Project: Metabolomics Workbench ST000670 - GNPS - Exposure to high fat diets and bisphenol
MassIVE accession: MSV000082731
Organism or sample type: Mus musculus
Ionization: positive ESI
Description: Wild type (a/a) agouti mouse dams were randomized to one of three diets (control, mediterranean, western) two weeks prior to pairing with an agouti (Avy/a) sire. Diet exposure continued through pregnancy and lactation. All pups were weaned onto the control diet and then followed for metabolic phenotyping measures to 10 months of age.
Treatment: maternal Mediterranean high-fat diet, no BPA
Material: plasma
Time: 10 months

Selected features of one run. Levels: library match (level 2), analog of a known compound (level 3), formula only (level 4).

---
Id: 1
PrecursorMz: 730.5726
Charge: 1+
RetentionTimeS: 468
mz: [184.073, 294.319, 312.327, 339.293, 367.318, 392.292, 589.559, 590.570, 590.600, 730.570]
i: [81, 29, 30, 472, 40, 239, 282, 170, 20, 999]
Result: Peaks explained: 589.559 C39H73O3+, 312.327 C20H42NO+, 184.073 C5H15NO4P+. Ion formula C41H81NO7P+; adduct and structure open. (p = 1.00)

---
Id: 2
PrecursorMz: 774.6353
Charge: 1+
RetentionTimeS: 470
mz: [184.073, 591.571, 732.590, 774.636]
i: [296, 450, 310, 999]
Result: Main product ions: 732.590 C41H83NO7P+, 591.571 C39H75O3+, 184.073 C5H15NO4P+. ether phosphatidylcholine; PC O-36:1; C44H88NO7P; [M+H]+.

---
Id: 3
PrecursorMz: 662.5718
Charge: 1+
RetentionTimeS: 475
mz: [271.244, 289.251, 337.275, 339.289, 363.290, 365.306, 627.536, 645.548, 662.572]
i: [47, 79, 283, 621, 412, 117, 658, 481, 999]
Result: Fragments: 645.548 C41H73O5+, 627.536 C41H71O4+, 365.306 C23H41O3+, 363.290 C23H39O3+, 339.289 C21H39O3+, 337.275 C21H37O3+. Level 3: DG 38:4 | C41H72O5 | [M+NH4]+.

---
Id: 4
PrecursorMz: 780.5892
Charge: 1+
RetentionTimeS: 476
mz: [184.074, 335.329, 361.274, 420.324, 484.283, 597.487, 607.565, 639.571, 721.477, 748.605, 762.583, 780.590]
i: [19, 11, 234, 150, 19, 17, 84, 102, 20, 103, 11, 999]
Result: Main product ions: 639.571 C43H75O3+, 361.274 C23H37O3+. Ion formula C45H83NO7P+; adduct and structure open. Class: Glycerophospholipids. (p = 1.00)

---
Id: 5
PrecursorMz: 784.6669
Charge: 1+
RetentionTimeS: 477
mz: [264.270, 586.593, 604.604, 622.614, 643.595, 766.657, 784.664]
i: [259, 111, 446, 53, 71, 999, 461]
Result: Fragments: 766.657 C46H88NO7+, 622.614 C40H80NO3+, 604.604 C40H78NO2+, 586.593 C40H76NO+, 264.270 C18H34N+. Likely formula C46H89NO8 ([M+H]+, ion C46H90NO8+). (p = 1.00)

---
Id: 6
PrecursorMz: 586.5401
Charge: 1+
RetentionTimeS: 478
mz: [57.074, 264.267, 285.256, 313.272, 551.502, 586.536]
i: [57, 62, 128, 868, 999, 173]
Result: Assigned ions: 551.502 C35H67O4+, 313.272 C19H37O3+, 285.256 C21H33+, 264.267 C18H34N+. [M+NH4]+ of DG 16:0_16:0, C35H68O5 (rule-based lipid annotation).

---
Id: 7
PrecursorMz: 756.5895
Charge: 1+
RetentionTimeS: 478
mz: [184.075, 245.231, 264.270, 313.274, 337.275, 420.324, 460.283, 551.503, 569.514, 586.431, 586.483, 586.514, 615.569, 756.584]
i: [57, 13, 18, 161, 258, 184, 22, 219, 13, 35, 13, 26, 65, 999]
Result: Peaks explained: 615.569 C41H75O3+, 551.503 C35H67O4+, 460.283 C23H43NO6P+, 420.324 C22H47NO4P+, 337.275 C21H37O3+, 313.274 C19H37O3+. Ion formula C43H83NO7P+; adduct and structure open. (p = 0.97)

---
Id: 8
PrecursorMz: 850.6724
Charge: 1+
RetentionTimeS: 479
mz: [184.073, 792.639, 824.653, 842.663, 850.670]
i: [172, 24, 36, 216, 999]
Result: Fragments: 824.653 C48H91NO7P+, 184.073 C5H15NO4P+. ether phosphatidylcholine; PC O-42:5; C50H92NO7P; [M+H]+.

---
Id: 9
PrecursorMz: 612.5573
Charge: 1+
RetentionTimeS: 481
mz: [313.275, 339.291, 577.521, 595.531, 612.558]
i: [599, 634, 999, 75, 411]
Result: DG 16:0_18:1, C37H70O5, [M+NH4]+; diacylglycerol by its class-specific fragments.

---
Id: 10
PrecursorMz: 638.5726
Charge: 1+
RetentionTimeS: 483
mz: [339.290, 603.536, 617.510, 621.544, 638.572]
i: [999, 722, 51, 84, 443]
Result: Fragments: 621.544 C39H73O5+, 603.536 C39H71O4+, 339.290 C21H39O3+. diacylglycerol; DG 18:1_18:1; C39H72O5; [M+NH4]+.

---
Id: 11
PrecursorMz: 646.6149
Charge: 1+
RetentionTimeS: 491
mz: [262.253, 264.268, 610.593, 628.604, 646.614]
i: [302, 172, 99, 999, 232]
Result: Fragment formulas: 628.604 C42H78NO2+, 264.268 C18H34N+, 262.253 C18H32N+. Likely formula C42H79NO3 ([M+H]+, ion C42H80NO3+). (p = 0.99)

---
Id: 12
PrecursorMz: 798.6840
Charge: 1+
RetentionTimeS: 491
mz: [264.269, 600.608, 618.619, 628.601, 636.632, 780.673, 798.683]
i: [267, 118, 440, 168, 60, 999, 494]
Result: Peaks explained: 780.673 C47H90NO7+, 636.632 C41H82NO3+, 618.619 C41H80NO2+, 600.608 C41H78NO+, 264.269 C18H34N+. Likely formula C47H91NO8 ([M+H]+, ion C47H92NO8+). (p = 0.99)

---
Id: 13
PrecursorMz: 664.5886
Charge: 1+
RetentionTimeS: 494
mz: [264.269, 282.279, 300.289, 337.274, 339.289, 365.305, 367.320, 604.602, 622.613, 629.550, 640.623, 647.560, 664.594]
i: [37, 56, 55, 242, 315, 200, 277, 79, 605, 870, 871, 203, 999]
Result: Main product ions: 629.550 C41H73O4+, 367.320 C23H43O3+, 339.289 C21H39O3+. Fragments are those of a diacylglycerol. Mass fits DG 38:3, C41H74O5, as [M+NH4]+.

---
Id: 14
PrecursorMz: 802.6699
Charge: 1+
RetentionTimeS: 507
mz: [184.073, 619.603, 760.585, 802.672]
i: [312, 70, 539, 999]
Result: Fragments: 619.603 C41H79O3+, 184.073 C5H15NO4P+. Level 3: PC O-38:1 | C46H92NO7P | [M+H]+. Only the total of carbons and double bonds is known.

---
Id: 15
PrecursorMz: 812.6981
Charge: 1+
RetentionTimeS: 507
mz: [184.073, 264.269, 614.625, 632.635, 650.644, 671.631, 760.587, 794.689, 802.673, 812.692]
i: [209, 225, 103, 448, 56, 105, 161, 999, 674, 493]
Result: Fragment formulas: 794.689 C48H92NO7+, 632.635 C42H82NO2+, 264.269 C18H34N+. Likely formula C48H93NO8 ([M+H]+, ion C48H94NO8+). (p = 0.96)

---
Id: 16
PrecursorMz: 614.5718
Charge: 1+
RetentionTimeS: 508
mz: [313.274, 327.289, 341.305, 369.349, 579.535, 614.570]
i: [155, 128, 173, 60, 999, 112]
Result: Fragments: 579.535 C37H71O4+, 341.305 C21H41O3+, 313.274 C19H37O3+. C37H72O5, [M+NH4]+: DG 34:0 or an isomer (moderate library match).

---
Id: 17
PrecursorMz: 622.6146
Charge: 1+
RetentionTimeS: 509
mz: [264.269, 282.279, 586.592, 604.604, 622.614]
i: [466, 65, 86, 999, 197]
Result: Main product ions: 604.604 C40H78NO2+, 586.592 C40H76NO+, 282.279 C18H36NO+, 264.269 C18H34N+. Head-group and chain ions give ceramide: Cer 18:1;O2/22:0, C40H79NO3, [M+H]+. Double-bond positions are not determined.

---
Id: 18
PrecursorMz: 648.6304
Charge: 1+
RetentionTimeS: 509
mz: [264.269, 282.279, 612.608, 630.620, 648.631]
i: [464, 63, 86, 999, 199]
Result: Peaks explained: 630.620 C42H80NO2+, 612.608 C42H78NO+, 282.279 C18H36NO+, 264.269 C18H34N+. ceramide; Cer 18:1;O2/24:1; C42H81NO3; [M+H]+.

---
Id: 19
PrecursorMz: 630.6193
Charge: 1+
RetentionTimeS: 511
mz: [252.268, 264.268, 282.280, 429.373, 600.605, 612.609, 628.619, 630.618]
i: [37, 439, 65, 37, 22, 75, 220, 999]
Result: Fragment formulas: 612.609 C42H78NO+, 264.268 C18H34N+. Ion formula C42H80NO2+; adduct and structure open. (p = 1.00)

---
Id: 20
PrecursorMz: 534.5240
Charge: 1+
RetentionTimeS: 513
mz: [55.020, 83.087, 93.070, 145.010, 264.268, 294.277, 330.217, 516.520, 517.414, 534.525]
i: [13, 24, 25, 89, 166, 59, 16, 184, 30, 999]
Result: Assigned ions: 294.277 C19H36NO+, 264.268 C18H34N+, 93.070 C7H9+, 83.087 C6H11+. Precursor ion composition C35H68NO2+; no structure assigned.
